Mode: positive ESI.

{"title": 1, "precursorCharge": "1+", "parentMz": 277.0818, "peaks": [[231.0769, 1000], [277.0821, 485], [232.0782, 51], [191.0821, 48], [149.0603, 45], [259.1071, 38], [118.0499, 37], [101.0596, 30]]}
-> Likely formula C13H12N2O5 ([M+H]+, ion C13H13N2O5+). (p = 0.75). RT 39 s.
Peak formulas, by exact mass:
  277.0821 = C13H13N2O5+ precursor
  231.0769 = C12H11N2O3+ loss of CH2O2
  191.0821 = C10H11N2O2+ loss of C3H2O3
  149.0603 = C9H9O2+ loss of C4H4N2O3

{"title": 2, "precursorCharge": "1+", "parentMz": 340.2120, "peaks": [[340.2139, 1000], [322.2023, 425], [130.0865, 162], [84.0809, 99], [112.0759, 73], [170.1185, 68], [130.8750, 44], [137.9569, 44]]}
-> Likely formula C18H29NO5 ([M+H]+, ion C18H30NO5+). (p = 0.71). RT 40 s.
Peak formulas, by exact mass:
  340.2139 = C18H30NO5+ precursor
  322.2023 = C18H28NO4+ loss of H2O
  170.1185 = C9H16NO2+ loss of C9H14O3
  130.0865 = C6H12NO2+
  112.0759 = C6H10NO+
  84.0809 = C5H10N+

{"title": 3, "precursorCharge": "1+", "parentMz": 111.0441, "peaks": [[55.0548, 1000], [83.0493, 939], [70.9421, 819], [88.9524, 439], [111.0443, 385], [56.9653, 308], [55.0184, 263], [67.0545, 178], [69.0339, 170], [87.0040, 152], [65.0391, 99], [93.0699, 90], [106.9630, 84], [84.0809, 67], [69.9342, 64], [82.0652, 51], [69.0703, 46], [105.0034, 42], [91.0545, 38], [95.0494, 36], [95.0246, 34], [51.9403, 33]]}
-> Ion formula C6H7O2+; adduct and structure open. (p = 1.00). RT 42 s.
Peak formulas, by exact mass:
  111.0443 = C6H7O2+ precursor
  83.0493 = C5H7O+ loss of CO
  69.0339 = C4H5O+ loss of C2H2O
  67.0545 = C5H7+ loss of CO2
  65.0391 = C5H5+ loss of CH2O2
  55.0548 = C4H7+ loss of C2O2
  55.0184 = C3H3O+ loss of C3H4O

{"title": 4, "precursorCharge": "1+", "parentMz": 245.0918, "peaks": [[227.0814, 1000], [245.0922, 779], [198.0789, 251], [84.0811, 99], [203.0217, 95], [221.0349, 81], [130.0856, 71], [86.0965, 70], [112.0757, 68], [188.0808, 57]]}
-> Likely formula C13H12N2O3 ([M+H]+, ion C13H13N2O3+). (p = 0.71). RT 44 s.
Peak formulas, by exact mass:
  245.0922 = C13H13N2O3+ precursor
  227.0814 = C13H11N2O2+ loss of H2O
  198.0789 = C12H10N2O+•

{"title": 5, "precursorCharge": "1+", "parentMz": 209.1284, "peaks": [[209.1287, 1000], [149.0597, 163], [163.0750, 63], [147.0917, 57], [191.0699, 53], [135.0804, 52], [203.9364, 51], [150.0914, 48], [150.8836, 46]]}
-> Ion formula C11H17N2O2+; adduct and structure open. (p = 0.93). RT 61 s.
Peak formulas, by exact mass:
  209.1287 = C11H17N2O2+ precursor
  163.0750 = C10H11O2+ loss of CH6N2
  150.0914 = C9H12NO+ loss of C2H5NO
  149.0597 = C9H9O2+ loss of C2H8N2
  147.0917 = C9H11N2+ loss of C2H6O2
  135.0804 = C9H11O+ loss of C2H6N2O

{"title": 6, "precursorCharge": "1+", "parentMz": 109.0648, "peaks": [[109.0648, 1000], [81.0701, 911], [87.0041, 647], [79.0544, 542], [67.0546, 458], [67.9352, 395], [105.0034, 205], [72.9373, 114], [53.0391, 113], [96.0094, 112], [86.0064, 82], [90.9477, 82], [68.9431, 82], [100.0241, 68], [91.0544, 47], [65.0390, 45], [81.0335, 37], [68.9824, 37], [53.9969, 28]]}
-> Ion formula C7H9O+; adduct and structure open. (p = 1.00). RT 67 s.
Peak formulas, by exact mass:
  109.0648 = C7H9O+ precursor
  91.0544 = C7H7+ loss of H2O
  81.0701 = C6H9+ loss of CO
  81.0335 = C5H5O+ loss of C2H4
  79.0544 = C6H7+ loss of CH2O
  67.0546 = C5H7+ loss of C2H2O
  65.0390 = C5H5+ loss of C2H4O
  53.0391 = C4H5+ loss of C3H4O

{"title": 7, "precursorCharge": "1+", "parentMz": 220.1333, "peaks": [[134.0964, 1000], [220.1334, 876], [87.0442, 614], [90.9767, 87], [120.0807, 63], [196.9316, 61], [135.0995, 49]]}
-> Ion formula C13H18NO2+; adduct and structure open. (p = 0.99). RT 77 s.
Peak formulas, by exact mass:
  220.1334 = C13H18NO2+ precursor
  134.0964 = C9H12N+ loss of C4H6O2
  120.0807 = C8H10N+ loss of C5H8O2
  87.0442 = C4H7O2+ loss of C9H11N

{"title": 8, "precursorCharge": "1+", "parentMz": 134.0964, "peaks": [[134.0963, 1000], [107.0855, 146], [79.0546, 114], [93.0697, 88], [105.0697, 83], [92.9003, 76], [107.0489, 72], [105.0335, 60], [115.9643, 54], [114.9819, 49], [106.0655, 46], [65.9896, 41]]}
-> Ion formula C9H12N+; adduct and structure open. (p = 0.97). RT 81 s.
Peak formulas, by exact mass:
  134.0963 = C9H12N+ precursor
  107.0855 = C8H11+ loss of HCN
  106.0655 = C7H8N+ loss of C2H4
  105.0697 = C8H9+ loss of CH3N
  93.0697 = C7H9+ loss of C2H3N
  79.0546 = C6H7+ loss of C3H5N

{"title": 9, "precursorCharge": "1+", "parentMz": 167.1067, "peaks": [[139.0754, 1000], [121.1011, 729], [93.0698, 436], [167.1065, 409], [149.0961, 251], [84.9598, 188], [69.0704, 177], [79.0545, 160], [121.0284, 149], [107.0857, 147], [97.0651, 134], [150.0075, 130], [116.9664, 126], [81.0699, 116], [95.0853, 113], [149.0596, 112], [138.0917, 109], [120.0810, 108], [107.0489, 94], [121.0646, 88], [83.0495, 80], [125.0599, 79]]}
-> Precursor ion composition C10H15O2+; no structure assigned. RT 84 s.
Peak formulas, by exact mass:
  167.1065 = C10H15O2+ precursor
  149.0961 = C10H13O+ loss of H2O
  139.0754 = C8H11O2+ loss of C2H4
  125.0599 = C7H9O2+ loss of C3H6
  121.1011 = C9H13+ loss of CH2O2
  121.0646 = C8H9O+ loss of C2H6O
  107.0857 = C8H11+ loss of C2H4O2
  107.0489 = C7H7O+ loss of C3H8O
  97.0651 = C6H9O+ loss of C4H6O
  95.0853 = C7H11+ loss of C3H4O2
  93.0698 = C7H9+ loss of C3H6O2
  83.0495 = C5H7O+ loss of C5H8O
  81.0699 = C6H9+ loss of C4H6O2
  79.0545 = C6H7+ loss of C4H8O2
  69.0704 = C5H9+ loss of C5H6O2

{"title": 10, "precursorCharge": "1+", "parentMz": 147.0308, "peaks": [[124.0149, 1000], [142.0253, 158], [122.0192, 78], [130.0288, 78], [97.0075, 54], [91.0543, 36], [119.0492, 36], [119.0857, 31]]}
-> No confident match or formula. RT 89 s.

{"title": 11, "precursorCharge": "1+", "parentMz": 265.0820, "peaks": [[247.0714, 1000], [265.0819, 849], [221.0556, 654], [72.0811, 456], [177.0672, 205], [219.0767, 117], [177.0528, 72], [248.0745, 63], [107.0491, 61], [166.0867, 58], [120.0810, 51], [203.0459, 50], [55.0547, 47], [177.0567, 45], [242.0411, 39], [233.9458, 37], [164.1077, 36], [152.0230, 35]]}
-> Best ion formula, uncertain: C12H13N2O5+. (p = 0.64). RT 111 s.
Peak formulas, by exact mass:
  265.0819 = C12H13N2O5+ precursor
  247.0714 = C12H11N2O4+ loss of H2O
  221.0556 = C10H9N2O4+ loss of C2H4O
  219.0767 = C11H11N2O3+ loss of CH2O2
  203.0459 = C10H7N2O3+ loss of C2H6O2
  166.0867 = C9H12NO2+ loss of C3HNO3
  120.0810 = C8H10N+ loss of C4H3NO5
  107.0491 = C7H7O+ loss of C5H6N2O4
  55.0547 = C4H7+

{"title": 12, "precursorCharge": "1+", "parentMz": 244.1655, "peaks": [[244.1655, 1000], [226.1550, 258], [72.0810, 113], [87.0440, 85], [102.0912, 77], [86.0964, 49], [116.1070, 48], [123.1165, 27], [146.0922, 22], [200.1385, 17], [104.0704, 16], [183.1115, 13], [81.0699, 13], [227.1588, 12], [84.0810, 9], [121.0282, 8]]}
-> Best ion formula, uncertain: C11H22N3O3+. (p = 0.77). RT 113 s.
Peak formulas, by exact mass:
  244.1655 = C11H22N3O3+ precursor
  226.1550 = C11H20N3O2+ loss of H2O
  200.1385 = C9H18N3O2+ loss of C2H4O
  146.0922 = C5H12N3O2+ loss of C6H10O
  123.1165 = C9H15+ loss of C2H7N3O3
  116.1070 = C6H14NO+ loss of C5H8N2O2
  104.0704 = C4H10NO2+ loss of C7H12N2O
  102.0912 = C5H12NO+ loss of C6H10N2O2
  87.0440 = C4H7O2+ loss of C7H15N3O
  86.0964 = C5H12N+ loss of C6H10N2O3
  81.0699 = C6H9+ loss of C5H13N3O3
  72.0810 = C4H10N+ loss of C7H12N2O3

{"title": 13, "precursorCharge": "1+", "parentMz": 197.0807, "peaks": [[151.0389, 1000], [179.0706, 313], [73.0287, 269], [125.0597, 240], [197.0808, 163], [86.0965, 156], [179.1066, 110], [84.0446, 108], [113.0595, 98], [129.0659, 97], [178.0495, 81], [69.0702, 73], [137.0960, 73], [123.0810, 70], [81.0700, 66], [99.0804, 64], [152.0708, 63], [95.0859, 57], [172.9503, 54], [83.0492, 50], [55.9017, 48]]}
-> Level 4: C10H12O4 | [M+H]+. RT 121 s.
Peak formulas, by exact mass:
  197.0808 = C10H13O4+ precursor
  179.0706 = C10H11O3+ loss of H2O
  151.0389 = C8H7O3+ loss of C2H6O
  125.0597 = C7H9O2+ loss of C3H4O2
  123.0810 = C8H11O+ loss of C2H2O3
  113.0595 = C6H9O2+ loss of C4H4O2
  99.0804 = C6H11O+ loss of C4H2O3
  95.0859 = C7H11+ loss of C3H2O4
  83.0492 = C5H7O+ loss of C5H6O3
  81.0700 = C6H9+ loss of C4H4O4
  73.0287 = C3H5O2+ loss of C7H8O2
  69.0702 = C5H9+ loss of C5H4O4

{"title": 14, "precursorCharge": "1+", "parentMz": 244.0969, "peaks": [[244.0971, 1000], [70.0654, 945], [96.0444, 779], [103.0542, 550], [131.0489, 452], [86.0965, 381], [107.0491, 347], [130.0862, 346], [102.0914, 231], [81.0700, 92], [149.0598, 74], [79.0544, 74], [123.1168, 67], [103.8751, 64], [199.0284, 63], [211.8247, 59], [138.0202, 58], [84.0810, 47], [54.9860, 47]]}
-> Best ion formula, uncertain: C14H14NO3+. (p = 0.86). RT 127 s.
Candidates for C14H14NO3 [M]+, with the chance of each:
  2-(3-hydroxypyridin-1-ium-1-yl)-3-phenylpropanoate, O=C(O)C(Cc1ccccc1)[n+]1cccc(O)c1, p=30%
  other, p=70%
Peak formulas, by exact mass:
  244.0971 = C14H14NO3+ precursor
  149.0598 = C9H9O2+ loss of C5H5NO
  131.0489 = C9H7O+ loss of C5H7NO2
  107.0491 = C7H7O+ loss of C7H7NO2
  103.0542 = C8H7+ loss of C6H7NO3
  96.0444 = C5H6NO+ loss of C9H8O2
  81.0700 = C6H9+ loss of C8H5NO3
  79.0544 = C6H7+ loss of C8H7NO3
  70.0654 = C4H8N+ loss of C10H6O3

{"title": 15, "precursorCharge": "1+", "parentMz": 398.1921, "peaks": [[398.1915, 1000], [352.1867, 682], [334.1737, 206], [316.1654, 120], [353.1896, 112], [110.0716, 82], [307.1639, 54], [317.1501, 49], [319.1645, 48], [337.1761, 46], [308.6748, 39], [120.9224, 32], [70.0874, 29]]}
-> Best ion formula, uncertain: C18H28N3O7+. (p = 0.64). RT 131 s.
Peak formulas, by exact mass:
  398.1915 = C18H28N3O7+ precursor
  352.1867 = C17H26N3O5+ loss of CH2O2
  337.1761 = C17H25N2O5+ loss of CH3NO2
  319.1645 = C17H23N2O4+ loss of CH5NO3
  317.1501 = C17H21N2O4+ loss of CH7NO3
  316.1654 = C17H22N3O3+ loss of CH6O4
  110.0716 = C5H8N3+

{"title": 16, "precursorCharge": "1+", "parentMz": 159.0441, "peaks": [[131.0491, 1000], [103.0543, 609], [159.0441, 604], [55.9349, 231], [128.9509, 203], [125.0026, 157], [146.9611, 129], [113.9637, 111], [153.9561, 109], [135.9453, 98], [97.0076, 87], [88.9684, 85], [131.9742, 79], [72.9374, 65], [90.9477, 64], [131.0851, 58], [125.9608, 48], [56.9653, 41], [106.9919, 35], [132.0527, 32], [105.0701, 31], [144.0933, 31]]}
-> Ion formula C10H7O2+; adduct and structure open. This ion alone may not settle the call. (p = 0.97). RT 134 s.
Peak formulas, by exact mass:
  159.0441 = C10H7O2+ precursor
  131.0491 = C9H7O+ loss of CO
  103.0543 = C8H7+ loss of C2O2

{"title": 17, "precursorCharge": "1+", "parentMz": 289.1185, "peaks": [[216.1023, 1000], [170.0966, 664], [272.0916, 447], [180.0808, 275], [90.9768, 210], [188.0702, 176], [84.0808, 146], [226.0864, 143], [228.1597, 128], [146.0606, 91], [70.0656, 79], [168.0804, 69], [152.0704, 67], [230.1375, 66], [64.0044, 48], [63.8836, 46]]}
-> Likely formula C15H16N2O4 ([M+H]+, ion C15H17N2O4+). (p = 0.86). RT 136 s.
Candidates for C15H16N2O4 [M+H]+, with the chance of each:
  O=C(O)CCC1NC(C(=O)O)Cc2c1[nH]c1ccccc21, p=26%
  other, p=74%
Peak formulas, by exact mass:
  272.0916 = C15H14NO4+ loss of NH3
  226.0864 = C14H12NO2+ loss of CH5NO2
  216.1023 = C13H14NO2+ loss of C2H3NO2
  188.0702 = C11H10NO2+ loss of C4H7NO2
  180.0808 = C13H10N+ loss of C2H7NO4
  170.0966 = C12H12N+ loss of C3H5NO4
  168.0804 = C12H10N+ loss of C3H7NO4
  152.0704 = C8H10NO2+ loss of C7H7NO2
  146.0606 = C9H8NO+ loss of C6H9NO3
  84.0808 = C5H10N+
  70.0656 = C4H8N+

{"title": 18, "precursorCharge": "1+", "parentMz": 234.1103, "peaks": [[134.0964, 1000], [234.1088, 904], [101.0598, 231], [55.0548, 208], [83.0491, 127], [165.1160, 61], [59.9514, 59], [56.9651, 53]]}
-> Ion formula C11H17NNaO3+; adduct and structure open. This ion alone may not settle the call. (p = 0.97). RT 136 s.
Peak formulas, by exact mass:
  234.1088 = C11H17NNaO3+ precursor
  134.0964 = C9H12N+ loss of C2H5NaO3
  101.0598 = C5H9O2+ loss of C6H8NNaO
  83.0491 = C5H7O+ loss of C6H10NNaO2
  55.0548 = C4H7+ loss of C7H10NNaO3

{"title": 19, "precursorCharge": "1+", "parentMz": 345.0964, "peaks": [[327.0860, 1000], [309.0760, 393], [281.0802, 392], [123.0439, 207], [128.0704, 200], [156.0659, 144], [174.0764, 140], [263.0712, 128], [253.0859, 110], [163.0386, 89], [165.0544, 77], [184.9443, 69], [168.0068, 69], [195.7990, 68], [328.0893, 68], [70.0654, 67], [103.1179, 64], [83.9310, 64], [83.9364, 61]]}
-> Likely formula C18H16O7 ([M+H]+, ion C18H17O7+). (p = 0.91). RT 137 s.
Peak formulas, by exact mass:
  327.0860 = C18H15O6+ loss of H2O
  309.0760 = C18H13O5+ loss of 2 H2O
  281.0802 = C17H13O4+ loss of CH2O2 + H2O
  263.0712 = C17H11O3+ loss of CH6O4
  253.0859 = C16H13O3+ loss of C2H4O4
  165.0544 = C9H9O3+ loss of C9H8O4
  163.0386 = C9H7O3+ loss of C9H10O4
  123.0439 = C7H7O2+

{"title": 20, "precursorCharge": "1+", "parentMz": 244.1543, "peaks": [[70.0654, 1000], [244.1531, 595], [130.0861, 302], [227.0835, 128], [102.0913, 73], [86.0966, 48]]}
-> Ion formula C12H22NO4+; adduct and structure open. (p = 0.99). RT 143 s.
Peak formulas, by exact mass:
  244.1531 = C12H22NO4+ precursor
  130.0861 = C6H12NO2+ loss of C6H10O2
  102.0913 = C5H12NO+ loss of C7H10O3
  86.0966 = C5H12N+ loss of C7H10O4
  70.0654 = C4H8N+ loss of C8H14O4

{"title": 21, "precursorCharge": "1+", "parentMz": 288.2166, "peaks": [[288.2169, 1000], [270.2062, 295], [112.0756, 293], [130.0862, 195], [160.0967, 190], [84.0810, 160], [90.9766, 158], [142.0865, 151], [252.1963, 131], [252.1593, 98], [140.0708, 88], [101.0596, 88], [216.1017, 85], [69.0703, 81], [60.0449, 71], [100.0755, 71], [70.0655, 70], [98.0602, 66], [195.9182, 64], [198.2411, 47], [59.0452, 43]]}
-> Ion formula C15H30NO4+; adduct and structure open. (p = 0.99). RT 144 s.
Peak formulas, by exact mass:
  288.2169 = C15H30NO4+ precursor
  270.2062 = C15H28NO3+ loss of H2O
  252.1963 = C15H26NO2+ loss of 2 H2O
  160.0967 = C7H14NO3+ loss of C8H16O
  142.0865 = C7H12NO2+ loss of C8H18O2
  140.0708 = C7H10NO2+ loss of C8H20O2
  130.0862 = C6H12NO2+ loss of C9H18O2
  112.0756 = C6H10NO+ loss of C9H20O3
  101.0596 = C5H9O2+ loss of C10H21NO2
  100.0755 = C5H10NO+ loss of C10H20O3
  98.0602 = C5H8NO+ loss of C10H22O3
  84.0810 = C5H10N+
  70.0655 = C4H8N+
  69.0703 = C5H9+
  60.0449 = C2H6NO+

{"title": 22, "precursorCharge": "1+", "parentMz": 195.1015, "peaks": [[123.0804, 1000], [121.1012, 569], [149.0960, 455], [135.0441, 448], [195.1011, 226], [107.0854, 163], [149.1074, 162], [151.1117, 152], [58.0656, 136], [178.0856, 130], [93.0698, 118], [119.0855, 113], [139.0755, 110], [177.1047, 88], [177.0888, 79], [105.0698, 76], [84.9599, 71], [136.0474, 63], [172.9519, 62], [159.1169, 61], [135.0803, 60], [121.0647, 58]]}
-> Likely formula C11H14O3 ([M+H]+, ion C11H15O3+). (p = 0.96). RT 145 s.
Peak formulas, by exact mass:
  195.1011 = C11H15O3+ precursor
  151.1117 = C10H15O+ loss of CO2
  149.0960 = C10H13O+ loss of CH2O2
  139.0755 = C8H11O2+ loss of C3H4O
  135.0803 = C9H11O+ loss of C2H4O2
  135.0441 = C8H7O2+ loss of C3H8O
  123.0804 = C8H11O+ loss of C3H4O2
  121.1012 = C9H13+ loss of C2H2O3
  121.0647 = C8H9O+ loss of C3H6O2
  119.0855 = C9H11+ loss of C2H4O3
  107.0854 = C8H11+ loss of C3H4O3
  105.0698 = C8H9+ loss of C3H6O3
  93.0698 = C7H9+ loss of C4H6O3

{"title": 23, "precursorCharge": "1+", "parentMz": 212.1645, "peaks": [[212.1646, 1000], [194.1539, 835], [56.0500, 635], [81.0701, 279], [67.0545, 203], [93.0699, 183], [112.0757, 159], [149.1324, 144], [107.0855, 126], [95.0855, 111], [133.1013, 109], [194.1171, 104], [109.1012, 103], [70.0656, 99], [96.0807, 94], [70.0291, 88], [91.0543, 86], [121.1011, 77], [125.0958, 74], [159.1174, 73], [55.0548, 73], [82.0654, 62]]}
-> Ion formula C12H22NO2+; adduct and structure open. (p = 1.00). RT 147 s.
Peak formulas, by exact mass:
  212.1646 = C12H22NO2+ precursor
  194.1539 = C12H20NO+ loss of H2O
  159.1174 = C12H15+ loss of 2 H2O + NH3
  149.1324 = C11H17+ loss of CH5NO2
  133.1013 = C10H13+ loss of C2H9NO2
  125.0958 = C8H13O+ loss of C4H9NO
  121.1011 = C9H13+ loss of C3H9NO2
  112.0757 = C6H10NO+ loss of C6H12O
  109.1012 = C8H13+ loss of C4H9NO2
  107.0855 = C8H11+ loss of C4H11NO2
  96.0807 = C6H10N+ loss of C6H12O2
  95.0855 = C7H11+ loss of C5H11NO2
  93.0699 = C7H9+ loss of C5H13NO2
  91.0543 = C7H7+ loss of C5H15NO2
  82.0654 = C5H8N+ loss of C7H14O2
  81.0701 = C6H9+ loss of C6H13NO2
  70.0656 = C4H8N+ loss of C8H14O2
  70.0291 = C3H4NO+ loss of C9H18O
  67.0545 = C5H7+ loss of C7H15NO2
  56.0500 = C3H6N+ loss of C9H16O2
  55.0548 = C4H7+ loss of C8H15NO2

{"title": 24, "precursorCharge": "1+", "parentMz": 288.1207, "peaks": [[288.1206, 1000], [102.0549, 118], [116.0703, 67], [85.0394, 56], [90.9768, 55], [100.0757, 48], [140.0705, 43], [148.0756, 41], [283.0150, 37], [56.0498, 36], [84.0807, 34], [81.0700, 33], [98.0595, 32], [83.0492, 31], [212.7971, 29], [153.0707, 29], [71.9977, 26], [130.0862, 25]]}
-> Likely formula C14H19NO4 ([M+Na]+, ion C14H19NNaO4+). This ion alone may not settle the call. (p = 0.91). RT 149 s.
Peak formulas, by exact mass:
  288.1206 = C14H19NNaO4+ precursor
  153.0707 = C12H9+ loss of C2H10NNaO4
  148.0756 = C9H10NO+ loss of C5H9NaO3
  140.0705 = C7H10NO2+ loss of C7H9NaO2
  130.0862 = C6H12NO2+ loss of C8H7NaO2
  116.0703 = C5H10NO2+ loss of C9H9NaO2
  102.0549 = C4H8NO2+ loss of C10H11NaO2
  100.0757 = C5H10NO+ loss of C9H9NaO3
  98.0595 = C5H8NO+ loss of C9H11NaO3
  84.0807 = C5H10N+
  83.0492 = C5H7O+
  81.0700 = C6H9+
  56.0498 = C3H6N+

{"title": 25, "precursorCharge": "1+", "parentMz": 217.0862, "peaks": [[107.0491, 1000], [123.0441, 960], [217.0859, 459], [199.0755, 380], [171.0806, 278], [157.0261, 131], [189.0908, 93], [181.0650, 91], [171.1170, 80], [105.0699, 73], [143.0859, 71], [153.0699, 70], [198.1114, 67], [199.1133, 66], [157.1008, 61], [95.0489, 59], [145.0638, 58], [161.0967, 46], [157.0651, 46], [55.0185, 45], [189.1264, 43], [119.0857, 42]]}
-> Best ion formula, uncertain: C13H13O3+. (p = 0.66). RT 150 s.
Peak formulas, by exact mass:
  217.0859 = C13H13O3+ precursor
  199.0755 = C13H11O2+ loss of H2O
  189.0908 = C12H13O2+ loss of CO
  181.0650 = C13H9O+ loss of 2 H2O
  171.0806 = C12H11O+ loss of CH2O2
  161.0967 = C11H13O+ loss of C2O2
  157.0651 = C11H9O+ loss of C2H4O2
  153.0699 = C12H9+ loss of CH2O2 + H2O
  143.0859 = C11H11+ loss of C2H2O3
  123.0441 = C7H7O2+ loss of C6H6O
  119.0857 = C9H11+ loss of C4H2O3
  107.0491 = C7H7O+ loss of C6H6O2
  105.0699 = C8H9+ loss of C5H4O3
  95.0489 = C6H7O+ loss of C7H6O2
  55.0185 = C3H3O+ loss of C10H10O2

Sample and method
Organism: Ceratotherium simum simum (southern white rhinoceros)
MS platform: Q Exactive
Method: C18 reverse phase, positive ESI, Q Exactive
Extract: methanol-water (1:1)
Setting: zoo
Material: feces
Latitude and longitude as deposited: 32.88 N, 117.23 W
Sex: female
Health: healthy
Dataset: SD Zoo - Rhino fecal samples 2019
